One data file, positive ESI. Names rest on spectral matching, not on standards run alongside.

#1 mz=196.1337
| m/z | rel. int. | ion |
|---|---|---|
| 70.0654 | 128 | C4H8N+ |
| 83.0494 | 602 | C5H7O+ |
| 85.0651 | 121 | C5H9O+ |
| 86.0968 | 270 | C5H12N+ |
| 95.0856 | 351 | C7H11+ |
| 97.0649 | 666 | C6H9O+ |
| 108.0446 | 158 | C6H6NO+ |
| 109.1013 | 173 | C8H13+ |
| 110.0601 | 213 | C6H8NO+ |
| 113.1077 | 327 |  |
| 121.1019 | 121 | C9H13+ |
| 123.0807 | 152 | C8H11O+ |
| 136.0760 | 164 | C8H10NO+ |
| 137.0965 | 514 | C9H13O+ |
| 139.0758 | 173 | C8H11O2+ |
| 151.1124 | 131 | C10H15O+ |
| 164.1073 | 231 | C10H14NO+ |
| 168.1385 | 203 | C10H18NO+ |
| 178.0863 | 379 |  |
| 178.1225 | 381 | C11H16NO+ |
| 179.1065 | 133 | C11H15O2+ |
| 196.1335 | 999 | C11H18NO2+ (precursor) |
ID: The ion is C11H18NO2+. Confidence 0.99. Eluted at 3.1 min.

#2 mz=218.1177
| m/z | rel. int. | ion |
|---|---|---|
| 91.0546 | 93 | C7H7+ |
| 95.0855 | 108 | C7H11+ |
| 105.0703 | 180 | C8H9+ |
| 108.0810 | 78 | C7H10N+ |
| 113.0966 | 178 | C7H13O+ |
| 121.0650 | 130 | C8H9O+ |
| 123.0806 | 109 | C8H11O+ |
| 124.0759 | 59 | C7H10NO+ |
| 131.0496 | 130 | C9H7O+ |
| 141.0920 | 177 | C8H13O2+ |
| 148.1124 | 102 | C10H14N+ |
| 158.0966 | 81 | C11H12N+ |
| 160.0762 | 94 | C10H10NO+ |
| 172.1124 | 98 | C12H14N+ |
| 183.1021 | 65 |  |
| 187.0756 | 72 | C12H11O2+ |
| 190.1226 | 67 | C12H16NO+ |
| 191.1182 | 108 |  |
| 200.1074 | 999 | C13H14NO+ |
| 200.1444 | 106 |  |
| 201.1120 | 66 |  |
| 218.1179 | 465 | C13H16NO2+ (precursor) |
ID: Ion C13H16NO2+, likely [M+H]+ of C13H15NO2; structure open. Confidence 0.77. Eluted at 3.4 min.

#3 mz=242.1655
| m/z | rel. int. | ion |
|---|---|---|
| 70.0656 | 291 | C4H8N+ |
| 72.0812 | 160 | C4H10N+ |
| 82.0653 | 62 | C5H8N+ |
| 83.0607 | 146 | C4H7N2+ |
| 84.0810 | 999 | C5H10N+ |
| 86.0967 | 175 | C5H12N+ |
| 97.0650 | 149 |  |
| 98.0602 | 62 |  |
| 109.0763 | 169 | C6H9N2+ |
| 115.0759 | 47 |  |
| 123.0807 | 36 |  |
| 126.0553 | 42 |  |
| 143.1182 | 46 |  |
| 146.0969 | 181 | C10H12N+ |
| 147.1042 | 69 |  |
| 207.1019 | 32 |  |
| 215.1547 | 418 | C14H19N2+ |
| 216.1573 | 33 |  |
| 225.1035 | 54 |  |
| 225.1395 | 57 | C15H17N2+ |
| 226.1222 | 42 |  |
| 242.1660 | 274 | C15H20N3+ (precursor) |
ID: Tentative composition C15H20N3+. Confidence 0.55. Eluted at 2.5 min.

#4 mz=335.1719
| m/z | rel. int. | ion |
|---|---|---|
| 70.0655 | 999 | C4H8N+ |
| 72.0810 | 59 | C4H10N+ |
| 84.0811 | 112 | C5H10N+ |
| 86.0602 | 414 | C4H8NO+ |
| 86.0964 | 90 | C5H12N+ |
| 115.0867 | 62 | C5H11N2O+ |
| 120.0812 | 194 | C8H10N+ |
| 127.0866 | 178 | C6H11N2O+ |
| 129.1026 | 65 | C6H13N2O+ |
| 139.0871 | 53 | C7H11N2O+ |
| 143.0715 | 54 | C7H11O3+ |
| 143.0820 | 313 | C6H11N2O2+ |
| 150.0912 | 48 | C9H12NO+ |
| 153.1390 | 79 | C9H17N2+ |
| 155.0818 | 328 | C7H11N2O2+ |
| 165.1024 | 738 | C9H13N2O+ |
| 169.0855 | 52 | C9H13O3+ |
| 171.0767 | 354 | C7H11N2O3+ |
| 181.1341 | 57 | C10H17N2O+ |
| 222.1243 | 265 | C11H16N3O2+ |
| 266.1505 | 95 | C13H20N3O3+ |
| 335.1697 | 259 | C16H23N4O4+ (precursor) |
ID: Ion C16H23N4O4+, likely [M+H]+ of C16H22N4O4; structure open. Confidence 0.98. Eluted at 2.1 min.

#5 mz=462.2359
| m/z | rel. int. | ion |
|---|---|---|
| 70.0655 | 999 | C4H8N+ |
| 71.0689 | 40 |  |
| 72.0812 | 90 | C4H10N+ |
| 86.0603 | 116 | C4H8NO+ |
| 86.0968 | 116 | C5H12N+ |
| 110.0714 | 45 | C5H8N3+ |
| 115.0868 | 94 | C5H11N2O+ |
| 120.0810 | 159 | C8H10N+ |
| 127.0869 | 112 | C6H11N2O+ |
| 129.1028 | 55 | C6H13N2O+ |
| 141.1028 | 312 | C7H13N2O+ |
| 155.0815 | 116 | C7H11N2O2+ |
| 169.0974 | 222 | C8H13N2O2+ |
| 169.1343 | 33 |  |
| 171.0763 | 47 | C7H11N2O3+ |
| 177.1024 | 110 | C10H13N2O+ |
| 189.0869 | 44 | C7H13N2O4+ |
| 205.0986 | 31 |  |
| 226.1193 | 247 | C10H16N3O3+ |
| 227.1218 | 34 |  |
| 237.1227 | 47 |  |
ID: The ion is C22H32N5O6+. Likely class: Polypeptides. Confidence 0.99. Eluted at 2.1 min.

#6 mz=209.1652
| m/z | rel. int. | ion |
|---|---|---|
| 70.0655 | 34 | C4H8N+ |
| 86.0965 | 15 | C5H12N+ |
| 87.0446 | 15 |  |
| 95.0860 | 21 | C7H11+ |
| 97.0651 | 15 | C6H9O+ |
| 107.0860 | 16 | C8H11+ |
| 109.0650 | 27 | C7H9O+ |
| 112.0758 | 15 | C6H10NO+ |
| 123.1163 | 22 | C9H15+ |
| 124.0763 | 25 | C7H10NO+ |
| 131.0606 | 19 |  |
| 145.0093 | 23 |  |
| 149.0971 | 22 | C10H13O+ |
| 151.0756 | 21 |  |
| 153.1027 | 27 | C8H13N2O+ |
| 163.1126 | 16 | C11H15O+ |
| 164.1072 | 29 | C10H14NO+ |
| 167.1423 | 15 |  |
| 191.1076 | 20 |  |
| 192.1031 | 18 |  |
| 192.1394 | 24 | C12H18NO+ |
| 209.1654 | 999 | C12H21N2O+ (precursor) |
ID: The ion is C12H21N2O+. Confidence 0.94. Eluted at 3.5 min.
Ranked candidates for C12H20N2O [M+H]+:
  CCC1N2CC3(C)CN1CC(C)(C2)C3=O (29%)
  CC12CN3CC(C)(CN(C1)C3(C)C)C2=O (7%)
  1-ethyl-8-methyl-3,6-diazatricyclo[4.3.1.13,8]undecan-9-one, CCC12CN3CCN(CC(C)(C3)C1=O)C2 (4%)
  none of these (60%)

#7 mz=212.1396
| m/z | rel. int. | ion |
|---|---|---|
| 70.0656 | 999 | C4H8N+ |
| 72.0812 | 380 | C4H10N+ |
| 98.0600 | 115 | C5H8NO+ |
| 105.0338 | 204 | C7H5O+ |
| 113.0710 | 251 | C5H9N2O+ |
| 125.1074 | 102 | C7H13N2+ |
| 141.0659 | 77 | C6H9N2O2+ |
| 149.0601 | 370 |  |
| 150.0633 | 157 |  |
| 150.0915 | 82 | C9H12NO+ |
| 152.0709 | 92 | C8H10NO2+ |
| 152.1076 | 78 | C9H14NO+ |
| 153.1024 | 142 | C8H13N2O+ |
| 166.0865 | 95 | C9H12NO2+ |
| 167.1184 | 262 | C9H15N2O+ |
| 168.1019 | 105 | C9H14NO2+ |
| 169.1339 | 641 | C9H17N2O+ |
| 181.1337 | 77 |  |
| 183.1498 | 226 |  |
| 193.1338 | 86 |  |
| 195.1134 | 352 | C10H15N2O2+ |
| 212.1416 | 237 | C10H18N3O2+ (precursor) |
ID: The ion is C10H18N3O2+. Confidence 1.00. Eluted at 1.7 min.

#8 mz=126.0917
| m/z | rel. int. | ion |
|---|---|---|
| 55.0184 | 59 | C3H3O+ |
| 55.0548 | 39 | C4H7+ |
| 68.0500 | 22 | C4H6N+ |
| 69.0702 | 25 | C5H9+ |
| 70.0654 | 67 | C4H8N+ |
| 72.0812 | 214 | C4H10N+ |
| 73.0847 | 23 |  |
| 81.0702 | 26 | C6H9+ |
| 84.0809 | 31 | C5H10N+ |
| 84.9600 | 133 |  |
| 85.0651 | 23 | C5H9O+ |
| 85.9637 | 20 |  |
| 95.0602 | 21 |  |
| 95.1282 | 16 |  |
| 98.0603 | 20 | C5H8NO+ |
| 98.0965 | 26 | C6H12N+ |
| 109.8777 | 15 |  |
| 126.0917 | 999 | C7H12NO+ (precursor) |
ID: The ion is C7H12NO+. Confidence 0.93. Eluted at 1.9 min.

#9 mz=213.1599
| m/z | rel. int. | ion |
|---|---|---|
| 70.0655 | 185 | C4H8N+ |
| 72.0809 | 37 |  |
| 81.0702 | 149 | C6H9+ |
| 84.0809 | 33 |  |
| 85.0285 | 30 |  |
| 86.0964 | 71 | C5H12N+ |
| 91.0542 | 30 |  |
| 97.0650 | 35 |  |
| 98.0599 | 48 | C5H8NO+ |
| 100.1122 | 30 |  |
| 102.0913 | 54 | C5H12NO+ |
| 105.0704 | 41 | C8H9+ |
| 107.0858 | 43 | C8H11+ |
| 109.0651 | 41 | C7H9O+ |
| 111.0806 | 31 |  |
| 115.0868 | 999 | C5H11N2O+ |
| 153.0911 | 43 | C9H13O2+ |
| 168.1387 | 51 | C10H18NO+ |
| 182.1180 | 43 | C10H16NO2+ |
| 194.1181 | 42 |  |
| 195.1496 | 83 | C11H19N2O+ |
| 196.1336 | 76 | C11H18NO2+ |
ID: The ion is C11H21N2O2+. Confidence 1.00. Eluted at 2.8 min.

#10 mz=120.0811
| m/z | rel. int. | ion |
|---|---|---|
| 51.9550 | 20 |  |
| 53.0813 | 19 |  |
| 90.0429 | 20 |  |
| 91.0544 | 34 | C7H7+ |
| 93.0702 | 74 | C7H9+ |
| 103.0545 | 189 | C8H7+ |
| 120.0811 | 999 | C8H10N+ (precursor) |
ID: The ion is C8H10N+. Confidence 1.00. Eluted at 2.2 min.

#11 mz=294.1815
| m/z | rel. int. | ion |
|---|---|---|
| 70.0655 | 999 | C4H8N+ |
| 86.0964 | 44 | C5H12N+ |
| 114.0914 | 45 | C6H12NO+ |
| 135.0558 | 51 | C7H7N2O+ |
| 183.1499 | 340 | C10H19N2O+ |
ID: Level 4: C15H24N3O3+. Eluted at 3.2 min.

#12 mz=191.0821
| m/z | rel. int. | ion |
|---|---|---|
| 70.0655 | 717 | C4H8N+ |
| 71.0688 | 62 |  |
| 80.0497 | 29 | C5H6N+ |
| 94.0293 | 31 | C5H4NO+ |
| 105.9629 | 28 |  |
| 118.0652 | 26 |  |
| 120.0808 | 57 | C8H10N+ |
| 123.0918 | 59 |  |
| 146.0603 | 22 |  |
| 147.0916 | 24 |  |
| 149.0716 | 25 |  |
| 163.0865 | 60 | C9H11N2O+ |
| 173.0711 | 114 | C10H9N2O+ |
| 173.1084 | 47 |  |
| 174.0915 | 26 |  |
| 191.0818 | 999 | C10H11N2O2+ (precursor) |
ID: The ion is C10H11N2O2+. Confidence 0.96. Eluted at 1.8 min.

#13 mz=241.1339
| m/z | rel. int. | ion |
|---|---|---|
| 70.0653 | 44 | C4H8N+ |
| 110.0712 | 35 |  |
| 130.1232 | 65 |  |
| 183.1127 | 35 |  |
| 195.1498 | 53 |  |
| 212.1058 | 45 |  |
| 223.1225 | 35 |  |
| 224.1073 | 999 | C15H14NO+ |
| 225.1109 | 86 |  |
| 241.1328 | 790 | C15H17N2O+ (precursor) |
ID: The ion is C15H17N2O+. Confidence 1.00. Eluted at 2.6 min.

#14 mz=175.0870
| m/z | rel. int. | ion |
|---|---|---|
| 52.0428 | 8 |  |
| 94.0290 | 8 | C5H4NO+ |
| 96.0446 | 29 | C5H6NO+ |
| 131.0855 | 15 |  |
| 139.8828 | 7 |  |
| 147.0553 | 18 | C8H7N2O+ |
| 159.0804 | 9 |  |
| 175.0868 | 999 | C10H11N2O+ (precursor) |
ID: The ion is C10H11N2O+. Confidence 0.96. Eluted at 3.4 min.
Ranked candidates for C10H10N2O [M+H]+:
  2,3-dihydro-1H-pyrazolo[1,2-a]indazol-5-one, O=c1c2ccccc2n2n1CCC2 (24%)
  2,3-dihydro-1H-pyrrolo[1,2-a]benzimidazol-7-ol, Oc1ccc2nc3n(c2c1)CCC3 (4%)
  none of these (72%)

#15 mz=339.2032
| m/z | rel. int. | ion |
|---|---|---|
| 70.0655 | 999 | C4H8N+ |
| 71.0686 | 45 |  |
| 72.0811 | 64 | C4H10N+ |
| 84.0808 | 49 | C5H10N+ |
| 86.0603 | 237 | C4H8NO+ |
| 86.0966 | 74 | C5H12N+ |
| 100.0758 | 32 |  |
| 115.0869 | 76 | C5H11N2O+ |
| 127.0869 | 165 | C6H11N2O+ |
| 140.0706 | 33 |  |
| 143.0820 | 209 | C6H11N2O2+ |
| 155.0819 | 134 | C7H11N2O2+ |
| 167.1179 | 32 |  |
| 169.1338 | 897 | C9H17N2O+ |
| 170.1371 | 37 |  |
| 171.0768 | 546 | C7H11N2O3+ |
| 212.1391 | 41 | C10H18N3O2+ |
| 226.1549 | 101 | C11H20N3O2+ |
ID: Ion C16H27N4O4+, likely [M+H]+ of C16H26N4O4; structure open. Likely class: Carboxylic acids and derivatives. Confidence 0.99. Eluted at 1.9 min.

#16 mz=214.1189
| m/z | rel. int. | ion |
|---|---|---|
| 69.0703 | 55 | C5H9+ |
| 70.0654 | 36 |  |
| 72.0811 | 43 | C4H10N+ |
| 86.0966 | 53 | C5H12N+ |
| 101.0348 | 999 | C3H5N2O2+ |
| 169.0975 | 570 | C8H13N2O2+ |
| 170.1008 | 36 |  |
ID: Ion C9H16N3O3+, likely [M+H]+ of C9H15N3O3; structure open. Likely class: Carboxylic acids and derivatives. Confidence 0.93. Eluted at 2.2 min.

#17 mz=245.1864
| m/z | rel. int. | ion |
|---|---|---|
| 70.0655 | 44 | C4H8N+ |
| 86.0966 | 999 | C5H12N+ |
| 87.0999 | 44 |  |
| 101.0597 | 36 |  |
| 109.0652 | 73 |  |
| 123.0808 | 34 |  |
| 132.1023 | 49 | C6H14NO2+ |
| 169.0865 | 61 |  |
| 227.1182 | 66 |  |
ID: Formula C12H24N2O3, ion [M+H]+. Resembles Leucylleucine (O=C(NC(CC(C)C)C(=O)O)C(N)CC(C)C) but not peak for peak; possibly an isomer. The isomer H-Leu-Ile-OH (CCC(C)C(NC(=O)C(N)CC(C)C)C(=O)O) fits about as well. Class: Carboxylic acids and derivatives. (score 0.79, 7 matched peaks). Eluted at 2.2 min.

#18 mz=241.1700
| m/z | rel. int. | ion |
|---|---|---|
| 70.0655 | 121 | C4H8N+ |
| 72.0812 | 38 | C4H10N+ |
| 74.0970 | 24 |  |
| 81.0700 | 35 | C6H9+ |
| 86.0967 | 26 |  |
| 91.0542 | 31 | C7H7+ |
| 105.0703 | 33 | C8H9+ |
| 113.0595 | 70 |  |
| 121.1015 | 40 | C9H13+ |
| 123.0808 | 75 |  |
| 132.0809 | 28 | C9H10N+ |
| 133.0890 | 59 |  |
| 135.1165 | 23 |  |
| 143.0817 | 32 |  |
| 183.1023 | 31 |  |
| 196.1331 | 34 |  |
| 198.1285 | 59 | C14H16N+ |
| 224.1436 | 665 | C16H18N+ |
| 225.1469 | 61 |  |
| 226.0732 | 27 |  |
| 230.9599 | 22 |  |
| 241.1704 | 999 | C16H21N2+ (precursor) |
ID: The ion is C16H21N2+. Confidence 0.99. Eluted at 3.5 min.

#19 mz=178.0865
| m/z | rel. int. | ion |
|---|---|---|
| 84.0446 | 48 | C4H6NO+ |
| 85.0759 | 33 |  |
| 94.0652 | 39 |  |
| 105.0337 | 67 | C7H5O+ |
| 105.0450 | 45 |  |
| 106.0656 | 33 |  |
| 108.0446 | 52 | C6H6NO+ |
| 117.0701 | 38 |  |
| 133.0764 | 35 |  |
| 137.0715 | 49 |  |
| 148.0760 | 999 | C9H10NO+ |
| 149.0807 | 30 |  |
| 150.0917 | 41 | C9H12NO+ |
| 151.0870 | 41 |  |
| 160.0760 | 335 | C10H10NO+ |
| 160.1121 | 48 |  |
| 161.0712 | 61 |  |
| 161.1075 | 68 |  |
| 178.0862 | 362 | C10H12NO2+ (precursor) |
ID: The ion is C10H12NO2+. Confidence 1.00. Eluted at 1.7 min.

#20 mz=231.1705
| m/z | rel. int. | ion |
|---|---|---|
| 55.0546 | 41 | C4H7+ |
| 59.0495 | 32 |  |
| 70.0652 | 60 | C4H8N+ |
| 72.0812 | 923 | C4H10N+ |
| 84.0806 | 67 | C5H10N+ |
| 86.0966 | 999 | C5H12N+ |
| 87.0995 | 42 |  |
| 97.0646 | 42 |  |
| 101.0594 | 53 |  |
| 121.1011 | 48 |  |
| 123.0808 | 152 |  |
| 132.1017 | 57 | C6H14NO2+ |
| 185.1643 | 41 | C10H21N2O+ |
| 186.0908 | 37 |  |
| 187.0859 | 55 |  |
| 204.1132 | 32 |  |
| 213.1018 | 50 |  |
| 213.1381 | 47 |  |
| 214.1193 | 46 |  |
| 214.1336 | 101 |  |
| 215.1173 | 32 |  |
| 231.1692 | 31 | C11H23N2O3+ (precursor) |
ID: Tentative: ValylIsoleucine (C11H22N2O3, [M+H]+), CC(C)C(N)C(=O)NC(C(=O)O)C(C)CC, or a close isomer. Belongs to Organic acids and derivatives > Carboxylic acids and derivatives. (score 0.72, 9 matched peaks). Eluted at 2.5 min.

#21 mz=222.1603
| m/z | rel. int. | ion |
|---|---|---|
| 70.0654 | 173 | C4H8N+ |
| 84.0809 | 59 | C5H10N+ |
| 109.0763 | 89 | C6H9N2+ |
| 120.0812 | 61 | C8H10N+ |
| 123.0921 | 27 | C7H11N2+ |
| 124.0396 | 53 |  |
| 147.0444 | 73 |  |
| 162.0915 | 28 | C10H12NO+ |
| 163.0870 | 35 | C9H11N2O+ |
| 177.1026 | 93 | C10H13N2O+ |
| 177.1392 | 40 | C11H17N2+ |
| 180.1016 | 33 |  |
| 191.1179 | 26 | C11H15N2O+ |
| 194.1662 | 30 | C11H20N3+ |
| 195.1136 | 38 |  |
| 203.1187 | 28 |  |
| 204.1173 | 27 |  |
| 204.1388 | 76 |  |
| 205.0976 | 159 |  |
| 205.1340 | 182 | C12H17N2O+ |
| 206.1183 | 52 |  |
| 222.1608 | 999 | C12H20N3O+ (precursor) |
ID: The ion is C12H20N3O+. Confidence 0.91. Eluted at 2.1 min.

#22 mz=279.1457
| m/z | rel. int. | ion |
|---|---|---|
| 69.0702 | 36 |  |
| 70.0655 | 357 | C4H8N+ |
| 84.0810 | 66 | C5H10N+ |
| 94.0653 | 128 | C6H8N+ |
| 97.0650 | 167 | C6H9O+ |
| 108.0446 | 495 | C6H6NO+ |
| 115.0757 | 133 | C6H11O2+ |
| 115.0869 | 999 | C5H11N2O+ |
| 120.0810 | 34 |  |
| 129.1026 | 54 | C6H13N2O+ |
| 137.0714 | 64 | C7H9N2O+ |
| 153.0665 | 36 |  |
| 165.0663 | 223 | C8H9N2O2+ |
| 165.1032 | 33 |  |
ID: Ion C13H19N4O3+, likely [M+H]+ of C13H18N4O3; structure open. Confidence 0.81. Eluted at 2.1 min.
Ranked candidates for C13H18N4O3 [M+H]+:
  Cn1cccc1C(=O)NCC(=O)N1CCCC1C(N)=O (in silico) (17%)
  none of these (83%)

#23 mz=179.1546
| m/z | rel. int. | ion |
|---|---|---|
| 70.0654 | 28 | C4H8N+ |
| 80.0500 | 16 | C5H6N+ |
| 84.0811 | 127 | C5H10N+ |
| 91.0543 | 21 | C7H7+ |
| 95.0857 | 17 | C7H11+ |
| 105.0337 | 20 |  |
| 112.0763 | 22 |  |
| 120.0809 | 37 | C8H10N+ |
| 122.0967 | 33 | C8H12N+ |
| 123.0918 | 37 | C7H11N2+ |
| 134.0968 | 100 | C9H12N+ |
| 136.1125 | 34 | C9H14N+ |
| 137.0715 | 20 |  |
| 137.0968 | 16 |  |
| 138.0916 | 27 |  |
| 148.0758 | 17 |  |
| 151.1232 | 26 | C9H15N2+ |
| 152.1074 | 39 |  |
| 161.1079 | 15 |  |
| 162.0912 | 39 |  |
| 162.1278 | 64 | C11H16N+ |
| 179.1546 | 999 | C11H19N2+ (precursor) |
ID: The ion is C11H19N2+. Confidence 0.99. Eluted at 2.7 min.

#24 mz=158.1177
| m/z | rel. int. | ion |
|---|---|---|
| 55.9349 | 33 |  |
| 84.0810 | 999 | C5H10N+ |
| 85.0286 | 164 | C4H5O2+ |
| 95.0855 | 31 |  |
| 97.0649 | 50 | C6H9O+ |
| 98.0602 | 306 | C5H8NO+ |
| 99.0442 | 185 | C5H7O2+ |
| 106.9923 | 114 |  |
| 116.1073 | 63 | C6H14NO+ |
| 125.0028 | 102 |  |
| 126.0918 | 193 | C7H12NO+ |
| 128.9510 | 38 |  |
| 135.9462 | 32 |  |
| 141.0914 | 322 | C8H13O2+ |
| 158.1179 | 115 | C8H16NO2+ (precursor) |
ID: The ion is C8H16NO2+. Confidence 0.99. Eluted at 2.4 min.

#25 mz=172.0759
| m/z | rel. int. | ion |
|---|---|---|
| 91.0544 | 999 | C7H7+ |
| 92.0578 | 62 |  |
| 96.0443 | 84 | C5H6NO+ |
| 97.0648 | 56 |  |
| 129.0704 | 53 | C10H9+ |
| 146.0964 | 67 |  |
| 147.0553 | 39 |  |
| 147.0912 | 87 |  |
| 157.0653 | 40 |  |
ID: The ion is C11H10NO+. Confidence 0.99. Eluted at 3.1 min.

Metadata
Species: Homo sapiens
Acquired on: Q Exactive
Preparation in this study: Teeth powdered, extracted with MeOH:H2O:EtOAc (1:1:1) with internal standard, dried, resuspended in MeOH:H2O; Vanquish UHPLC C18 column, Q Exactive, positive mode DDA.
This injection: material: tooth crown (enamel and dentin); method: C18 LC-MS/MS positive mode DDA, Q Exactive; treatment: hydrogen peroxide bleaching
Dataset: phase 3 300 human teeth samples
MassIVE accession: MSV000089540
